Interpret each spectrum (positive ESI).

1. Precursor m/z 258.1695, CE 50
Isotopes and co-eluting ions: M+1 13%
[58.065] 100 = C3H8N+;
[67.054] 3;
[81.070] 13 = C6H9+ loss of C7H15NO4;
[84.081] 4 = C5H10N+ loss of C8H14O4;
[95.086] 5 = C7H11+ loss of C6H13NO4;
[123.117] 19 = C9H15+ loss of C4H9NO4;
[165.146] 4;
[258.169] 33 = C13H24NO4+ (precursor)
Which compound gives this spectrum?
Ion formula C13H24NO4+; adduct and structure open. Elutes at 121 s.

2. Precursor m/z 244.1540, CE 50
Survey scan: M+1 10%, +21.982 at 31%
[83.049] 11 = C5H7O+ loss of C7H15NO3;
[85.028] 100 = C4H5O2+ loss of C8H17NO2;
[90.015] 5;
[102.899] 5;
[185.081] 11 = C9H13O4+ loss of C3H9N
Annotation?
Ion formula C12H22NO4+; adduct and structure open. Elutes at 125 s.

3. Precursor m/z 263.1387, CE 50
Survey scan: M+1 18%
[50.062] 40;
[60.081] 100 = C3H10N+;
[74.085] 33;
[109.945] 36;
[130.065] 60 = C9H8N+ loss of C5H11NO3;
[132.044] 83 = C8H6NO+ loss of C6H13NO2;
[148.076] 61 = C9H10NO+ loss of C5H9NO2;
[158.059] 81 = C10H8NO+ loss of C4H11NO2;
[204.066] 50 = C11H10NO3+ loss of C3H9N
Identity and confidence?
Ion formula C14H19N2O3+; adduct and structure open. Elutes at 128 s.
Ranked candidates for C14H18N2O3 [M]+: C[N+](C)(C)C(Cc1c[nH]c2ccc(O)cc12)C(=O)[O-], p=0.30; something else, p=0.70

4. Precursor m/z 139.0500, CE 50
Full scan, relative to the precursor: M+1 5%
[92.111] 18;
[93.045] 30 = C5H5N2+ loss of CH2O2;
[95.060] 22 = C5H7N2+ loss of CO2;
[106.947] 12;
[121.040] 89 = C6H5N2O+ loss of H2O;
[139.051] 100 = C6H7N2O2+ (precursor)
What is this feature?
C6H7N2O2+; most likely C6H6N2O2 as [M+H]+. No structure assigned. Elutes at 141 s.
Ranked candidates for C6H6N2O2 [M+H]+: Urocanic acid, O=C(O)C=Cc1cnc[nH]1, p=0.37; something else, p=0.63

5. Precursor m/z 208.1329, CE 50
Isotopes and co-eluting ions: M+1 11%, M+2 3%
[47.982] 17;
[60.081] 33 = C3H10N+ loss of C9H8O2;
[64.950] 16;
[103.054] 63 = C8H7+ loss of C4H11NO2;
[107.049] 36 = C7H7O+ loss of C5H11NO;
[131.049] 37 = C9H7O+ loss of C3H11NO;
[149.059] 19 = C9H9O2+ loss of C3H9N;
[208.133] 100 = C12H18NO2+ (precursor)
What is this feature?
Ion formula C12H18NO2+; adduct and structure open. Elutes at 146 s.

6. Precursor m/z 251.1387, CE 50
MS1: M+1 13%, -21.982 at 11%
[59.049] 83 = C3H7O+ loss of C10H12N2O2;
[63.058] 37;
[94.066] 36 = C6H8N+ loss of C7H11NO3;
[95.099] 36;
[120.044] 77 = C7H6NO+ loss of C6H13NO2;
[146.046] 46 = C8H6N2O+•;
[146.061] 100 = C9H8NO+ loss of C4H11NO2;
[174.055] 53 = C10H8NO2+ loss of C3H11NO;
[192.067] 48;
[206.221] 38
Identity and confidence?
Ion formula C13H19N2O3+; adduct and structure open. Elutes at 165 s.

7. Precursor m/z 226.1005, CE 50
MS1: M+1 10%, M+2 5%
[95.086] 14 = C7H11+ loss of C3H5N3OS;
[108.145] 11;
[137.016] 19 = C6H5N2S+ loss of C4H11NO;
[142.175] 12;
[167.051] 13 = C7H9N3S+•;
[168.059] 40 = C7H10N3S+ loss of C3H6O;
[210.070] 17 = C9H12N3OS+ loss of CH4;
[211.077] 100 = C9H13N3OS+•;
[226.100] 65 = C10H16N3OS+ (precursor)
What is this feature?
C10H16N3OS+; most likely C10H15N3OS as [M+H]+. No structure assigned. Elutes at 169 s.

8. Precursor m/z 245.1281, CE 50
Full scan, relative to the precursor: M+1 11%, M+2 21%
[58.065] 50 = C3H8N+ loss of C11H9NO2;
[59.073] 26;
[115.054] 12 = C9H7+ loss of C5H10N2O2;
[129.082] 4;
[130.065] 17 = C9H8N+ loss of C5H9NO2;
[138.164] 5;
[142.065] 12 = C10H8N+ loss of C4H9NO2;
[158.059] 6 = C10H8NO+ loss of C4H9NO;
[179.801] 4;
[190.195] 4;
[245.129] 100 = C14H17N2O2+ (precursor)
Annotation?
Ion formula C14H17N2O2+; adduct and structure open. Elutes at 184 s.

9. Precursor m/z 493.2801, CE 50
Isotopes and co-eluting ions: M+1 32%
[60.081] 77 = C3H10N+;
[118.065] 24 = C8H8N+;
[146.060] 78 = C9H8NO+;
[188.070] 100 = C11H10NO2+;
[219.902] 13;
[247.146] 24;
[260.938] 14;
[325.396] 13;
[436.154] 15;
[443.949] 14
Identity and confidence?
Ion formula C28H37N4O4+; adduct and structure open. Elutes at 186 s.
Ranked candidates for C14H19N2O2 [2M+H]+: Hypaphorine, C[N+](C)(C)C(Cc1c[nH]c2ccccc12)C(=O)O, p=0.30; something else, p=0.70

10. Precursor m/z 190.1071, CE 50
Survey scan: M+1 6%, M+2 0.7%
[58.065] 83 = C3H8N+ loss of C5H8O4;
[59.073] 82;
[60.081] 8 = C3H10N+ loss of C5H6O4;
[190.107] 100 = C8H16NO4+ (precursor)
What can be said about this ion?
Ion formula C8H16NO4+; adduct and structure open. Elutes at 208 s.

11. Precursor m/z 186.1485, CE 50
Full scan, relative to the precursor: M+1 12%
[45.001] 2;
[46.065] 3 = C2H8N+ loss of C8H12O2;
[55.054] 3 = C4H7+ loss of C6H13NO2;
[57.070] 3 = C4H9+ loss of C6H11NO2;
[58.065] 37 = C3H8N+ loss of C7H12O2;
[67.054] 5 = C5H7+ loss of C5H13NO2;
[71.049] 5 = C4H7O+ loss of C6H13NO;
[85.065] 4 = C5H9O+ loss of C5H11NO;
[95.085] 19 = C7H11+ loss of C3H9NO2;
[100.967] 2;
[123.081] 2 = C8H11O+ loss of C2H9NO;
[141.091] 4 = C8H13O2+ loss of C2H7N;
[186.149] 100 = C10H20NO2+ (precursor)
Best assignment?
Ion formula C10H20NO2+; adduct and structure open. Elutes at 247 s.

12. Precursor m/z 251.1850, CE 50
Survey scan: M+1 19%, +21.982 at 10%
[59.049] 100 = C3H7O+ loss of C9H20O4;
[73.029] 26 = C3H5O2+ loss of C9H22O3;
[95.067] 32;
[131.066] 29
Annotation?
Ion formula C12H27O5+; adduct and structure open. Elutes at 252 s.
Ranked candidates for C12H26O5 [M+H]+: Tetrapropylene glycol, CC(O)COC(C)COC(C)COC(C)CO, p=0.37; CC(O)COC(C)COCC(C)OCC(C)O, p=0.04; something else, p=0.59

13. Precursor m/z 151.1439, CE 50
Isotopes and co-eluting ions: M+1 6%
[58.065] 4;
[59.073] 9;
[76.076] 100 = C3H10NO+ loss of C3H9NO
What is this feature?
Ion formula C6H19N2O2+; adduct and structure open. Elutes at 255 s.

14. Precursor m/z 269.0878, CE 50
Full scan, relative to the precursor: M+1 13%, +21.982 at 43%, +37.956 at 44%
[71.985] 11;
[114.095] 9;
[137.046] 100 = C5H5N4O+ loss of C5H8O4;
[184.850] 9
Identity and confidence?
Ion formula C10H13N4O5+; adduct and structure open. Elutes at 256 s.
Ranked candidates for C10H12N4O5 [M+H]+: Inosine, O=c1nc[nH]c2c1ncn2C1OC(CO)C(O)C1O, p=0.37; Allopurinol riboside, OCC1OC(n2ncc3c(O)ncnc32)C(O)C1O, p=0.06; something else, p=0.57

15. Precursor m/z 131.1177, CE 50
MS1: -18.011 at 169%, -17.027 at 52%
[59.993] 18;
[88.076] 24 = C4H10NO+ loss of C2H5N;
[131.118] 100 = C6H15N2O+ (precursor)
What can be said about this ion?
C6H15N2O+; most likely C6H14N2O as [M+H]+. No structure assigned. Elutes at 265 s.

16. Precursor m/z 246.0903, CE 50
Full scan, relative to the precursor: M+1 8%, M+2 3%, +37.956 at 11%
[55.054] 8 = C4H7+ loss of C5H9N3O3S;
[58.065] 17 = C3H8N+ loss of C6H8N2O3S;
[60.081] 100 = C3H10N+ loss of C6H6N2O3S;
[82.029] 73 = C4H4NO+ loss of C5H12N2O2S;
[84.044] 15 = C4H6NO+ loss of C5H10N2O2S;
[85.052] 18;
[86.096] 12 = C5H12N+ loss of C4H4N2O3S;
[98.006] 21 = C4H4NS+ loss of C5H12N2O3;
[114.996] 13 = C3H3N2OS+ loss of C6H13NO2;
[128.034] 25 = C5H6NO3+ loss of C4H10N2S;
[141.011] 10 = C5H5N2OS+ loss of C4H11NO2;
[143.027] 44 = C5H7N2OS+ loss of C4H9NO2;
[169.007] 28 = C6H5N2O2S+ loss of C3H11NO;
[187.017] 60 = C6H7N2O3S+ loss of C3H9N;
[216.071] 7;
[246.090] 72 = C9H16N3O3S+ (precursor)
What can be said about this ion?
Ion formula C9H16N3O3S+; adduct and structure open. Class: Carboxylic acids and derivatives. Elutes at 283 s.
Ranked candidates for C9H15N3O3S [M+H]+: C[N+](C)(C)C(CC1NC(=S)NC1=O)C(=O)[O-] (in silico), p=0.08; C[N+](C)(C)C(C(=O)[O-])C(O)c1c[nH]c(=S)[nH]1, p=0.06; something else, p=0.86

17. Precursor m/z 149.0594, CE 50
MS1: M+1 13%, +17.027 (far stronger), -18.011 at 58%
[44.946] 36;
[76.933] 41;
[79.054] 42 = C6H7+ loss of C3H2O2;
[93.070] 89 = C7H9+ loss of C2O2;
[103.054] 100 = C8H7+ loss of CH2O2;
[121.065] 42 = C8H9O+ loss of CO
Which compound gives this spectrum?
Ion formula C9H9O2+; adduct and structure open. Elutes at 292 s.

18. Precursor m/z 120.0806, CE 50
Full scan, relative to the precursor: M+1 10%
[42.034] 1;
[91.054] 3 = C7H7+ loss of CH3N;
[93.070] 6 = C7H9+ loss of HCN;
[95.049] 1;
[102.091] 2;
[103.054] 28 = C8H7+ loss of NH3;
[120.081] 100 = C8H10N+ (precursor)
Annotation?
Ion formula C8H10N+; adduct and structure open. May be an in-source fragment. Elutes at 292 s.

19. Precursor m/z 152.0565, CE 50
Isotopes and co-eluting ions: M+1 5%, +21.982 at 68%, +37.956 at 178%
[109.051] 2 = C4H5N4+ loss of HNCO;
[110.035] 17 = C4H4N3O+ loss of CH2N2;
[128.046] 3;
[134.047] 2 = C5H4N5+ loss of H2O;
[135.030] 30 = C5H3N4O+ loss of NH3;
[137.095] 3;
[152.057] 100 = C5H6N5O+ (precursor)
Identity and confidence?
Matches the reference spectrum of guanine. Formula C5H5N5O, ion [M+H]+, structure Nc1nc(O)c2[nH]cnc2n1. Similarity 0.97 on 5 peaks. Elutes at 294 s.

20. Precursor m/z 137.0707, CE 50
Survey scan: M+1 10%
[55.929] 1;
[59.910] 2;
[60.903] 1;
[65.942] 1;
[92.049] 3 = C6H6N+ loss of CH3NO;
[94.065] 16 = C6H8N+ loss of HNCO;
[109.074] 7;
[110.060] 4 = C6H8NO+ loss of HCN;
[137.071] 100 = C7H9N2O+ (precursor)
Annotation?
Ion formula C7H9N2O+; adduct and structure open. Elutes at 295 s.

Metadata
Sample origin: Homo sapiens (uninfected)
MS platform: Thermo Orbitrap Exploris 240
Material: red blood cells
Treatment: vehicle (DMSO)
Health: uninfected
Time: 8 h
Sample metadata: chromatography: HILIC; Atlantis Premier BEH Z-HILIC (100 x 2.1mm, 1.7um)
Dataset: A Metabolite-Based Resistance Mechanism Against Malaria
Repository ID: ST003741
